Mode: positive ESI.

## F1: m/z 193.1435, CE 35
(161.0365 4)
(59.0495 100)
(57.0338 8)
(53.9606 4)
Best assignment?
Ion C9H21O4+, likely [M+H]+ of C9H20O4; structure open. Likely class: Organooxygen compounds. Estimated probability 0.97. Retention time: 11.6 min.
Possible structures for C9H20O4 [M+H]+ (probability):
  0.14 2-[2-(2-hydroxypropoxy)propoxy]propan-1-ol, CC(O)COC(C)COC(C)CO
  0.07 3-[3-(3-hydroxypropoxy)propoxy]propan-1-ol, OCCCOCCCOCCCO
  0.04 1-[2-(2-hydroxypropoxy)propoxy]propan-2-ol, CC(O)COCC(C)OCC(C)O
  0.75 other
Annotated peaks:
  59.0495: C3H7O+
  57.0338: C3H5O+

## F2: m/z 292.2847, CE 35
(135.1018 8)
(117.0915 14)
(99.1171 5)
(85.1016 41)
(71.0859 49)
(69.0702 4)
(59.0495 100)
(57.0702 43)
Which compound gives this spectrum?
Ion C16H38NO3+, likely [M+NH4]+ of C16H34O3; structure open. Estimated probability 0.95. Retention time: 11.6 min.
Annotated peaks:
  135.1018: C6H15O3+
  117.0915: C6H13O2+
  99.1171: C7H15+
  85.1016: C6H13+
  71.0859: C5H11+
  59.0495: C3H7O+
  57.0702: C4H9+

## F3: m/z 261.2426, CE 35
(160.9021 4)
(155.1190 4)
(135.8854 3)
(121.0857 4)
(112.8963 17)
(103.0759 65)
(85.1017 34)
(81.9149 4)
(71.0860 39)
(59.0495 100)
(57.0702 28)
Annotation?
Ion C15H33O3+, likely [M+H]+ of C15H32O3; structure open. Likely class: Organooxygen compounds. Estimated probability 0.97. Retention time: 11.5 min.
Possible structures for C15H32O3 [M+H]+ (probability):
  0.45 1-[2-(2-methoxyethoxy)ethoxy]decane, CCCCCCCCCCOCCOCCOC
  0.55 other
Annotated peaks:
  121.0857: C5H13O3+
  103.0759: C5H11O2+
  85.1017: C6H13+
  71.0860: C5H11+
  59.0495: C3H7O+
  57.0702: C4H9+

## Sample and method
Organism or sample type: Vibrio cholerae
MS platform: Thermo Fusion Orbitrap
Strain: N16961 background
Material: bacterial cells
Method: hilic pos
Sample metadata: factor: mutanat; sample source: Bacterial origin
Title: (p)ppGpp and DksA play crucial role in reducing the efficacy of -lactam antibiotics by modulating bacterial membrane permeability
